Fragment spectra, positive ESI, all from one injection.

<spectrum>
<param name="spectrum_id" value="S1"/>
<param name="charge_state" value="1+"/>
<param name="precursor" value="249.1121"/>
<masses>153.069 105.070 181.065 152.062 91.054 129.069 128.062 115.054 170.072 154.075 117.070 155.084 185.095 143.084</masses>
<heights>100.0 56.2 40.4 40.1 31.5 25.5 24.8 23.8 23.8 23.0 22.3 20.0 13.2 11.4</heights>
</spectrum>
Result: Neutral formula C14H16O4 ([M+H]+); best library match 3-hydroxy-4-methoxy-2-(2-phenylethyl)-2,3-dihydropyran-6-one, SMILES COC1=CC(=O)OC(CCc2ccccc2)C1O. A positional isomer or stereoisomer could give the same spectrum. Compound class: Phenylpropanoids and polyketides > Kavalactones. RT = 4.7 min.
Peak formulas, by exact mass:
185.095 = C13H13O+ (loss of CH2O2 + H2O)
181.065 = C13H9O+ (loss of CH8O3)
170.072 = C12H10O+•
155.084 = C12H11+ (loss of C2H6O4)
153.069 = C12H9+ (loss of C2H8O4)
152.062 = C12H8+•
129.069 = C10H9+
128.062 = C10H8+•
117.070 = C9H9+
115.054 = C9H7+
105.070 = C8H9+
91.054 = C7H7+ benzyl/tropylium

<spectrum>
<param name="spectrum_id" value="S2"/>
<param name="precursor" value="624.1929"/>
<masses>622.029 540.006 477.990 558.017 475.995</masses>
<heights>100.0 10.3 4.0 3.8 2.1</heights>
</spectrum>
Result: Unknown. RT = 5.0 min

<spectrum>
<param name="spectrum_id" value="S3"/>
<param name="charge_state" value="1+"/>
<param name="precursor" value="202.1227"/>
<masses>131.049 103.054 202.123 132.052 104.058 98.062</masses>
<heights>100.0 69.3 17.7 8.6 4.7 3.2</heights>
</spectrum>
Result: Ion formula C13H16NO+; adduct and structure open. Class: Cinnamic acids and derivatives. (p = 1.00). RT = 5.1 min.
Peak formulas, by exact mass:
202.123 = C13H16NO+ precursor
131.049 = C9H7O+ (loss of C4H9N)
103.054 = C8H7+ (loss of C5H9NO)

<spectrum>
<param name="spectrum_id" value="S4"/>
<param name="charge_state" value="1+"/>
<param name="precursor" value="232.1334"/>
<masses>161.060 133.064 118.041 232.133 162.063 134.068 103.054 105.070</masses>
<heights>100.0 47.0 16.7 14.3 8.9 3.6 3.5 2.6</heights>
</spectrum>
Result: Ion formula C14H18NO2+; adduct and structure open. (p = 1.00). RT = 5.2 min.
Peak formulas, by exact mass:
232.133 = C14H18NO2+ precursor
161.060 = C10H9O2+ (loss of C4H9N)
133.064 = C9H9O+ (loss of C5H9NO)
118.041 = C8H6O+•

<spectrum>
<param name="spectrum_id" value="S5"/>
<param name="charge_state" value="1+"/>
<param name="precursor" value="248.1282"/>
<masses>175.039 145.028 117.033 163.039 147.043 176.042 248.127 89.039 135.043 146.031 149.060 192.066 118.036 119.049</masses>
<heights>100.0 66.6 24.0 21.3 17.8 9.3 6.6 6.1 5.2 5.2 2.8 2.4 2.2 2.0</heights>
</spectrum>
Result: Ion formula C14H18NO3+; adduct and structure open. Class: Benzodioxoles. (p = 1.00). RT = 5.4 min.
Peak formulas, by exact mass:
248.127 = C14H18NO3+ precursor
175.039 = C10H7O3+ (loss of C4H11N)
163.039 = C9H7O3+ (loss of C5H11N)
147.043 = C9H7O2+
145.028 = C9H5O2+
135.043 = C8H7O2+
117.033 = C8H5O+
89.039 = C7H5+

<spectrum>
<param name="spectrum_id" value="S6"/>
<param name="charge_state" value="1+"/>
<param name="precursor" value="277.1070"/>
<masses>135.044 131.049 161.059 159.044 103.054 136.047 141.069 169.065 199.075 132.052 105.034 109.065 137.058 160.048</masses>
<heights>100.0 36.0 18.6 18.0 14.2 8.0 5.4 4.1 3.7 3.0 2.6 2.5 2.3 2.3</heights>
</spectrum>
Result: Putatively 7,8-dihydromethysticin (C15H16O5, [M+H]+): C(CC1CC(OC)=CC(=O)O1)c1ccc2c(c1)OCO2. RT = 5.5 min.
Peak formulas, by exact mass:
199.075 = C13H11O2+ (loss of C2H6O3)
169.065 = C12H9O+
161.059 = C10H9O2+
159.044 = C10H7O2+
141.069 = C11H9+
135.044 = C8H7O2+ methylenedioxybenzyl or methoxybenzoyl
131.049 = C9H7O+
109.065 = C7H9O+
105.034 = C7H5O+
103.054 = C8H7+

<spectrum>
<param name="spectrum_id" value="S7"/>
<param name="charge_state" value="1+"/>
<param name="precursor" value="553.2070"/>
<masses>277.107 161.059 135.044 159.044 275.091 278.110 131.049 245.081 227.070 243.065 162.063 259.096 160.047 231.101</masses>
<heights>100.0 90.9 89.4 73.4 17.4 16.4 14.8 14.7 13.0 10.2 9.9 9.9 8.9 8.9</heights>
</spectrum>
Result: Ion formula C30H33O10+; adduct and structure open. Class: Kavalactones. (p = 1.00). RT = 5.5 min.
Peak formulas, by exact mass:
277.107 = C15H17O5+
275.091 = C15H15O5+
259.096 = C15H15O4+
245.081 = C14H13O4+
243.065 = C14H11O4+
231.101 = C14H15O3+
227.070 = C14H11O3+
161.059 = C10H9O2+
159.044 = C10H7O2+
135.044 = C8H7O2+
131.049 = C9H7O+

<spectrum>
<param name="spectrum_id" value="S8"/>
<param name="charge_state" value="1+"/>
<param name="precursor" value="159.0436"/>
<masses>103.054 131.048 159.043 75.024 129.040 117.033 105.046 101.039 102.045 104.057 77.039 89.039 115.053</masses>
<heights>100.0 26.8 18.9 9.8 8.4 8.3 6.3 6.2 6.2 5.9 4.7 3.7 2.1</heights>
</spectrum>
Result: Ion formula C10H7O2+; adduct and structure open. (p = 1.00). RT = 5.5 min.
Candidates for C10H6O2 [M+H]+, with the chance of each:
1,4-Naphthoquinone, O=C1C=CC(=O)c2ccccc21: 0.30
1,2-Naphthoquinone, O=C1C=Cc2ccccc2C1=O: 0.21
3-methylideneindene-1,2-dione, C=C1C(=O)C(=O)c2ccccc21: 0.03
not listed: 0.46
Peak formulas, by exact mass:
159.043 = C10H7O2+ precursor
131.048 = C9H7O+ (loss of CO)
117.033 = C8H5O+ (loss of C2H2O)
103.054 = C8H7+ (loss of C2O2)
77.039 = C6H5+ (loss of C4H2O2)

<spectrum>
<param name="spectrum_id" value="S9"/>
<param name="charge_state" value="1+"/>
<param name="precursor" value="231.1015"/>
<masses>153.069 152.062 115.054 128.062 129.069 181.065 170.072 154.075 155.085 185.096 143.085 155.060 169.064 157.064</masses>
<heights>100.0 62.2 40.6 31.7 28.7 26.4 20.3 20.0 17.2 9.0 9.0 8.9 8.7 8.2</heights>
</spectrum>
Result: Ion formula C14H15O3+; adduct and structure open. (p = 1.00). RT = 5.5 min.
Peak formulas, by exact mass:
185.096 = C13H13O+ (loss of CH2O2)
181.065 = C13H9O+ (loss of CH6O2)
170.072 = C12H10O+•
169.064 = C12H9O+ (loss of C2H6O2)
157.064 = C11H9O+ (loss of C3H6O2)
155.085 = C12H11+ (loss of C2H4O3)
153.069 = C12H9+ (loss of C2H6O3)
152.062 = C12H8+•
143.085 = C11H11+ (loss of C3H4O3)
129.069 = C10H9+
128.062 = C10H8+•
115.054 = C9H7+

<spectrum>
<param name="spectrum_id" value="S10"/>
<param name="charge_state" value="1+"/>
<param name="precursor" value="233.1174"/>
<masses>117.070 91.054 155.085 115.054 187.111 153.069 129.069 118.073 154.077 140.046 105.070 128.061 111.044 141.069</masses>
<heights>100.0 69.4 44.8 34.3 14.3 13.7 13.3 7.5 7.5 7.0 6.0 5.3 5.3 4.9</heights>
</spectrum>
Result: [M+H]+, C14H16O3, COC1=CC(=O)OC(CCc2ccccc2)C1, Dihydrokavain [level 2]. RT = 5.6 min.
Peak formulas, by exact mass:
187.111 = C13H15O+ (loss of CH2O2)
155.085 = C12H11+ (loss of C2H6O3)
153.069 = C12H9+ (loss of C2H8O3)
141.069 = C11H9+ (loss of C3H8O3)
129.069 = C10H9+
117.070 = C9H9+
115.054 = C9H7+
111.044 = C6H7O2+
105.070 = C8H9+
91.054 = C7H7+ benzyl/tropylium

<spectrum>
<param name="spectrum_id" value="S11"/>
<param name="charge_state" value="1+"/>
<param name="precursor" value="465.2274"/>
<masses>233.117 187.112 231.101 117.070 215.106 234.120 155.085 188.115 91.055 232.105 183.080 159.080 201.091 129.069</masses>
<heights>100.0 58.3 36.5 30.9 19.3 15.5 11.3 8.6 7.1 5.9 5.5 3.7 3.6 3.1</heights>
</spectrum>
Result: Ion formula C28H33O6+; adduct and structure open. (p = 0.99). RT = 5.6 min.
Peak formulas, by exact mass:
233.117 = C14H17O3+
231.101 = C14H15O3+
215.106 = C14H15O2+
187.112 = C13H15O+
183.080 = C13H11O+
155.085 = C12H11+
117.070 = C9H9+
91.055 = C7H7+

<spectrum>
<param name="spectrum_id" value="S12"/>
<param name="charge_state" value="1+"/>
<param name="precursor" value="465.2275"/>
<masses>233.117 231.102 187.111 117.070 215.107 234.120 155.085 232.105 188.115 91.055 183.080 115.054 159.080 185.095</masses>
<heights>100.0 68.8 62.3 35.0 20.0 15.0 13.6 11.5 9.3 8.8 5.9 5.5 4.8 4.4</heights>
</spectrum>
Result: Ion formula C28H33O6+; adduct and structure open. (p = 0.99). RT = 5.6 min.
Peak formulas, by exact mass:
233.117 = C14H17O3+
231.102 = C14H15O3+
215.107 = C14H15O2+
187.111 = C13H15O+
185.095 = C13H13O+
183.080 = C13H11O+
159.080 = C11H11O+
155.085 = C12H11+
117.070 = C9H9+
115.054 = C9H7+
91.055 = C7H7+

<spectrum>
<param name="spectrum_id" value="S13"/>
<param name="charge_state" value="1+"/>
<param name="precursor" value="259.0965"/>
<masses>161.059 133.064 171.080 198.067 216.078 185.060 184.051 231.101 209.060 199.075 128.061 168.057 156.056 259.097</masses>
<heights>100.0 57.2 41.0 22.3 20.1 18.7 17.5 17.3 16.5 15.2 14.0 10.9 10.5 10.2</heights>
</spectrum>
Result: Level 2: Yangonin | C15H14O4 | [M+H]+ | COc1ccc(C=Cc2cc(OC)cc(=O)o2)cc1. RT = 5.7 min.
Peak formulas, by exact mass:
259.097 = C15H15O4+ precursor
231.101 = C14H15O3+ (loss of CO)
216.078 = C13H12O3+•
209.060 = C14H9O2+ (loss of CH6O2)
199.075 = C13H11O2+ (loss of C2H4O2)
198.067 = C13H10O2+•
185.060 = C12H9O2+ (loss of C3H6O2)
184.051 = C12H8O2+•
171.080 = C12H11O+ (loss of C3H4O3)
168.057 = C12H8O+•
161.059 = C10H9O2+ (loss of C5H6O2)
156.056 = C11H8O+•
133.064 = C9H9O+
128.061 = C10H8+•

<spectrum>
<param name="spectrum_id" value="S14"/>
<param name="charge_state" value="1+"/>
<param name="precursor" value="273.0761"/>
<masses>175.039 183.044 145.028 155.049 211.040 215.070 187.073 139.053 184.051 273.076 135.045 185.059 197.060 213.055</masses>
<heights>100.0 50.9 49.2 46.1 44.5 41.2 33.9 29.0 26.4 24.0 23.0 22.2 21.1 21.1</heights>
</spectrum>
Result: Ion C15H13O5+, likely [M+H]+ of C15H12O5; structure open. (p = 0.92). RT = 5.7 min.
Candidates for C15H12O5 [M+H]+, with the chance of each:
COc1cc(C=Cc2ccc3c(c2)OCO3)oc(=O)c1: 0.51
O=C(C=Cc1ccc2c(c1)OCO2)C1C(=O)CCC1=O: 0.04
not listed: 0.45
Peak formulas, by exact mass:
273.076 = C15H13O5+ precursor
215.070 = C13H11O3+ (loss of C2H2O2)
213.055 = C13H9O3+ (loss of C2H4O2)
197.060 = C13H9O2+ (loss of C2H4O3)
185.059 = C12H9O2+ (loss of C3H4O3)
184.051 = C12H8O2+•
183.044 = C12H7O2+ (loss of C3H6O3)
175.039 = C10H7O3+ (loss of C5H6O2)
155.049 = C11H7O+
145.028 = C9H5O2+

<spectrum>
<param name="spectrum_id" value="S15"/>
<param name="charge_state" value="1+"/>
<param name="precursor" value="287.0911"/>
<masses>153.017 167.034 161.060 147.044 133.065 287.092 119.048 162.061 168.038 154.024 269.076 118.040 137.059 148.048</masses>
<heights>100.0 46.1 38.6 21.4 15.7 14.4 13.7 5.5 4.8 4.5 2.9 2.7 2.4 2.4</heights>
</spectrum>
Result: [M+H]+, C16H14O5, COc1ccc(C2CC(=O)c3c(O)cc(O)cc3O2)cc1, isosakuranetin [level 2] Regioisomers cannot be ruled out by MS2. RT = 5.7 min.
Peak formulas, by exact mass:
287.092 = C16H15O5+ precursor
167.034 = C8H7O4+
161.060 = C10H9O2+
153.017 = C7H5O4+
147.044 = C9H7O2+
137.059 = C8H9O2+
133.065 = C9H9O+

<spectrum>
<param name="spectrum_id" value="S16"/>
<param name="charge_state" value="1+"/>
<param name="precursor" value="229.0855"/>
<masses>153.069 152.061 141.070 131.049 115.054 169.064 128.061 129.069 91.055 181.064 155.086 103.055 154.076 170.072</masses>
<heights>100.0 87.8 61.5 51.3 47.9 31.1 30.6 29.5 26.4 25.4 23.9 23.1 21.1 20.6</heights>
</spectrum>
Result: Ion C14H13O3+, likely [M+H]+ of C14H12O3; structure open. (p = 1.00). RT = 5.8 min.
Candidates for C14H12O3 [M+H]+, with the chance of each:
Desmethoxyyangonin, COc1cc(C=Cc2ccccc2)oc(=O)c1: 0.17
not listed: 0.83
Peak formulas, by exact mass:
181.064 = C13H9O+ (loss of CH4O2)
170.072 = C12H10O+•
169.064 = C12H9O+ (loss of C2H4O2)
155.086 = C12H11+ (loss of C2H2O3)
153.069 = C12H9+ (loss of C2H4O3)
152.061 = C12H8+•
141.070 = C11H9+ (loss of C3H4O3)
131.049 = C9H7O+ (loss of C5H6O2)
129.069 = C10H9+
128.061 = C10H8+•
115.054 = C9H7+
103.055 = C8H7+
91.055 = C7H7+

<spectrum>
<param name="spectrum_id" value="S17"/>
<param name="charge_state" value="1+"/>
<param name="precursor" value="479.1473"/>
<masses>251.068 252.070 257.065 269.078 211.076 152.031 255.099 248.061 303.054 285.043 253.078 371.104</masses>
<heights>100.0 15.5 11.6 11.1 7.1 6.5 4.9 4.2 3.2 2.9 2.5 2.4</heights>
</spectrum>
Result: Ion formula C28H24NaO6+; adduct and structure open. Class: Coumarins and derivatives. (p = 0.99). RT = 5.8 min.
Peak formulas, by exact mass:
269.078 = C14H14NaO4+
255.099 = C14H16NaO3+
251.068 = C14H12NaO3+

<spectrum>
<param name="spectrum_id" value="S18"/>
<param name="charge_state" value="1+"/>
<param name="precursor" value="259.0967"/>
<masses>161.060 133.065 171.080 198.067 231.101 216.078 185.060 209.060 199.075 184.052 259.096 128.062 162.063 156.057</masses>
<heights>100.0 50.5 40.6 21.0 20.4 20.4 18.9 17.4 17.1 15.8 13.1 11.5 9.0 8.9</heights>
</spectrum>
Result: Yangonin, C15H14O4, [M+H]+, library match (level 2). SMILES COc1ccc(C=Cc2cc(OC)cc(=O)o2)cc1. RT = 5.8 min.
Peak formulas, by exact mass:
259.096 = C15H15O4+ precursor
231.101 = C14H15O3+ (loss of CO)
216.078 = C13H12O3+•
209.060 = C14H9O2+ (loss of CH6O2)
199.075 = C13H11O2+ (loss of C2H4O2)
198.067 = C13H10O2+•
185.060 = C12H9O2+ (loss of C3H6O2)
184.052 = C12H8O2+•
171.080 = C12H11O+ (loss of C3H4O3)
161.060 = C10H9O2+ (loss of C5H6O2)
133.065 = C9H9O+
128.062 = C10H8+•

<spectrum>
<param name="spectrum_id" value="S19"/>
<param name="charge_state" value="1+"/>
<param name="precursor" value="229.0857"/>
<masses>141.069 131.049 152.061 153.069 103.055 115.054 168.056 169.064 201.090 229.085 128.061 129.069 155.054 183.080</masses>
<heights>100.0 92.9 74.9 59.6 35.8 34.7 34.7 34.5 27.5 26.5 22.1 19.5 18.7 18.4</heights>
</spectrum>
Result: Ion C14H13O3+, likely [M+H]+ of C14H12O3; structure open. (p = 1.00). RT = 5.9 min.
Peak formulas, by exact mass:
229.085 = C14H13O3+ precursor
201.090 = C13H13O2+ (loss of CO)
183.080 = C13H11O+ (loss of CH2O2)
169.064 = C12H9O+ (loss of C2H4O2)
168.056 = C12H8O+•
153.069 = C12H9+ (loss of C2H4O3)
152.061 = C12H8+•
141.069 = C11H9+ (loss of C3H4O3)
131.049 = C9H7O+ (loss of C5H6O2)
129.069 = C10H9+
128.061 = C10H8+•
115.054 = C9H7+
103.055 = C8H7+

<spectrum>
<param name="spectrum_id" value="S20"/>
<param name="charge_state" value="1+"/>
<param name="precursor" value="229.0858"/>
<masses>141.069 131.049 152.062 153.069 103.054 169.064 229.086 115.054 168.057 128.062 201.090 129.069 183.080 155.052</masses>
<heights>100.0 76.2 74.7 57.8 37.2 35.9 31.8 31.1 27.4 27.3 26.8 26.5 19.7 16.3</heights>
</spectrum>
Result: Ion C14H13O3+, likely [M+H]+ of C14H12O3; structure open. (p = 1.00). RT = 5.9 min.
Peak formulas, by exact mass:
229.086 = C14H13O3+ precursor
201.090 = C13H13O2+ (loss of CO)
183.080 = C13H11O+ (loss of CH2O2)
169.064 = C12H9O+ (loss of C2H4O2)
168.057 = C12H8O+•
153.069 = C12H9+ (loss of C2H4O3)
152.062 = C12H8+•
141.069 = C11H9+ (loss of C3H4O3)
131.049 = C9H7O+ (loss of C5H6O2)
129.069 = C10H9+
128.062 = C10H8+•
115.054 = C9H7+
103.054 = C8H7+

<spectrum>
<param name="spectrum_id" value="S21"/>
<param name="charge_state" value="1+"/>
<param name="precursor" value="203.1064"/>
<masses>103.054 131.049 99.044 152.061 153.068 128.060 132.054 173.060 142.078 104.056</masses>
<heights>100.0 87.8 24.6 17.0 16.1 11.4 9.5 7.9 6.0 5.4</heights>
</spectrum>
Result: Ion formula C13H15O2+; adduct and structure open. (p = 1.00). RT = 6.0 min.
Peak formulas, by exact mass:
173.060 = C11H9O2+ (loss of C2H6)
152.061 = C12H8+•
131.049 = C9H7O+ (loss of C4H8O)
103.054 = C8H7+
99.044 = C5H7O2+

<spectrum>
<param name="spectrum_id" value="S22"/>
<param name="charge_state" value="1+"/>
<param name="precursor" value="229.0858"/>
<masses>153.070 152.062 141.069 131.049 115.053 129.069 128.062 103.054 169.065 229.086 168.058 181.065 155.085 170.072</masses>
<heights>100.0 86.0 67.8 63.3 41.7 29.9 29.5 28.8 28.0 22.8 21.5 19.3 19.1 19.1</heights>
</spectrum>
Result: Ion C14H13O3+, likely [M+H]+ of C14H12O3; structure open. (p = 1.00). RT = 6.1 min.
Candidates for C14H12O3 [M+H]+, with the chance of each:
Desmethoxyyangonin, COc1cc(C=Cc2ccccc2)oc(=O)c1: 0.17
not listed: 0.83
Peak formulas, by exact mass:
229.086 = C14H13O3+ precursor
181.065 = C13H9O+ (loss of CH4O2)
170.072 = C12H10O+•
169.065 = C12H9O+ (loss of C2H4O2)
168.058 = C12H8O+•
155.085 = C12H11+ (loss of C2H2O3)
153.070 = C12H9+ (loss of C2H4O3)
152.062 = C12H8+•
141.069 = C11H9+ (loss of C3H4O3)
131.049 = C9H7O+ (loss of C5H6O2)
129.069 = C10H9+
128.062 = C10H8+•
115.053 = C9H7+
103.054 = C8H7+

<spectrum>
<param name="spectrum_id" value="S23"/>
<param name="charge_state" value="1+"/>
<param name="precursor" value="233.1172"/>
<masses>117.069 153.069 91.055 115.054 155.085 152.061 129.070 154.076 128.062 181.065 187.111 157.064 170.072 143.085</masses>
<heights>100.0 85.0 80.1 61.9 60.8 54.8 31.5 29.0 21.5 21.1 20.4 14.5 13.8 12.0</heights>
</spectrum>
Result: [M+H]+ of C14H16O3. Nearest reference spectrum Dihydrokavain, COC1=CC(=O)OC(CCc2ccccc2)C1; the fit is partial, so an isomer is as likely. (Phenylpropanoids and polyketides / Kavalactones). RT = 6.1 min.
Peak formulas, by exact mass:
187.111 = C13H15O+ (loss of CH2O2)
157.064 = C11H9O+ (loss of C3H8O2)
155.085 = C12H11+ (loss of C2H6O3)
153.069 = C12H9+ (loss of C2H8O3)
152.061 = C12H8+•
129.070 = C10H9+
128.062 = C10H8+•
117.069 = C9H9+
115.054 = C9H7+
91.055 = C7H7+

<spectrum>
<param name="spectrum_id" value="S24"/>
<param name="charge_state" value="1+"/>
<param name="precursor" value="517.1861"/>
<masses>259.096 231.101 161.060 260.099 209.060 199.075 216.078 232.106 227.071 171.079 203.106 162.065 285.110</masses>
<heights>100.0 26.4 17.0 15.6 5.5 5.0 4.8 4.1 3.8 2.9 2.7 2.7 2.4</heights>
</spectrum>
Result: Ion formula C30H29O8+; adduct and structure open. Class: Kavalactones. (p = 0.97). RT = 6.1 min.
Peak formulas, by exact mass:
259.096 = C15H15O4+
231.101 = C14H15O3+
199.075 = C13H11O2+
161.060 = C10H9O2+

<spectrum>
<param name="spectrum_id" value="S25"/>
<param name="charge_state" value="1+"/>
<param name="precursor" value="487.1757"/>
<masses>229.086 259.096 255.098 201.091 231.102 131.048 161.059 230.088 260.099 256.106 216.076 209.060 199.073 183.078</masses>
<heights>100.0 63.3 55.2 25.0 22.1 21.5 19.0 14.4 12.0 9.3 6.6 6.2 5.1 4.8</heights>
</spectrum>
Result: Ion formula C29H27O7+; adduct and structure open. (p = 0.98). RT = 6.2 min.
Peak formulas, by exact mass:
259.096 = C15H15O4+
231.102 = C14H15O3+
229.086 = C14H13O3+
209.060 = C14H9O2+
201.091 = C13H13O2+
161.059 = C10H9O2+
131.048 = C9H7O+

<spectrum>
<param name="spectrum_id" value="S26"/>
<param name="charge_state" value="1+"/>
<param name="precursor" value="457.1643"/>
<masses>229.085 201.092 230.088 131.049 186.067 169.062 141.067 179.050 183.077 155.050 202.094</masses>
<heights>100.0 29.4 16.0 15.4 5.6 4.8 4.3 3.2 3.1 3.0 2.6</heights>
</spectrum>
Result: C28H24O6, [M+H]+, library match (level 2). SMILES COc1cc(C2C(c3ccccc3)C(c3cc(OC)cc(=O)o3)C2c2ccccc2)oc(=O)c1 Regioisomers cannot be ruled out by MS2. Belongs to Pyrans. RT = 6.2 min.
Peak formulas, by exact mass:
229.085 = C14H13O3+
131.049 = C9H7O+

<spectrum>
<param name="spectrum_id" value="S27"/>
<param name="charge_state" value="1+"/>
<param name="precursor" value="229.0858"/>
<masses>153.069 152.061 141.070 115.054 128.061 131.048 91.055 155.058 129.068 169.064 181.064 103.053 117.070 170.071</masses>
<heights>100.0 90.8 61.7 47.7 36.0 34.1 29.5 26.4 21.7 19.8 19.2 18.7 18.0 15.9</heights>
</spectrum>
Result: Ion C14H13O3+, likely [M+H]+ of C14H12O3; structure open. (p = 0.99). RT = 6.4 min.
Candidates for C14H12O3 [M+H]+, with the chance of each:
Desmethoxyyangonin, COc1cc(C=Cc2ccccc2)oc(=O)c1: 0.17
not listed: 0.83
Peak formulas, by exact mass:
181.064 = C13H9O+ (loss of CH4O2)
169.064 = C12H9O+ (loss of C2H4O2)
153.069 = C12H9+ (loss of C2H4O3)
152.061 = C12H8+•
141.070 = C11H9+ (loss of C3H4O3)
131.048 = C9H7O+ (loss of C5H6O2)
128.061 = C10H8+•
117.070 = C9H9+
115.054 = C9H7+
103.053 = C8H7+

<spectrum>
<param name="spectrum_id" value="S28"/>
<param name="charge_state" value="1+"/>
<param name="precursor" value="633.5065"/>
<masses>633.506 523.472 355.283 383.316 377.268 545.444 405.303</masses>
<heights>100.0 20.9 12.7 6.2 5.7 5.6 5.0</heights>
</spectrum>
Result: Ion C37H70NaO6+, likely [M+Na]+ of C37H70O6; structure open. Class: Glycerolipids. (p = 0.98). RT = 10.5 min.
Peak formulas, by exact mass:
633.506 = C37H70NaO6+ precursor
523.472 = C33H63O4+
383.316 = C23H43O4+
355.283 = C21H39O4+

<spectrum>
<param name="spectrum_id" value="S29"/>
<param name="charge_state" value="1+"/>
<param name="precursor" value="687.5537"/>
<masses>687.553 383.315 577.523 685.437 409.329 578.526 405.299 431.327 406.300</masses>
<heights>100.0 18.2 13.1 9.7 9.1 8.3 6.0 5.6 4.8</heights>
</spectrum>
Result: Ion C41H76NaO6+, likely [M+Na]+ of C41H76O6; structure open. Class: Glycerolipids. (p = 0.96). RT = 12.5 min.
Peak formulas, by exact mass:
687.553 = C41H76NaO6+ precursor
405.299 = C25H41O4+
383.315 = C23H43O4+

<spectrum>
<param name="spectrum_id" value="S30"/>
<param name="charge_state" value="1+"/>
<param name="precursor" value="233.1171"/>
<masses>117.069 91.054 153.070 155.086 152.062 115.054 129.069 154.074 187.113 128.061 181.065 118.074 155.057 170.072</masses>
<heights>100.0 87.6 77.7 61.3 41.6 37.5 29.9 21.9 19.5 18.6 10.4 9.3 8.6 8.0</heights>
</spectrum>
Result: Putatively Dihydrokavain (C14H16O3, [M+H]+): C1(=O)C=C(OC)CC(CCc2ccccc2)O1. (Phenylpropanoids and polyketides > Kavalactones). RT = 13.6 min.
Peak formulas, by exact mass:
155.086 = C12H11+ (loss of C2H6O3)
153.070 = C12H9+ (loss of C2H8O3)
152.062 = C12H8+•
129.069 = C10H9+
128.061 = C10H8+•
117.069 = C9H9+
115.054 = C9H7+
91.054 = C7H7+ benzyl/tropylium

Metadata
Source given for the study: food metagenome
MS platform: maXis
Run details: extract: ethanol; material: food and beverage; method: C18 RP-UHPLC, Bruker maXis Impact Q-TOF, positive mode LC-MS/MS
Title: Global Foodomics dataset 3500
Tags: food
MassIVE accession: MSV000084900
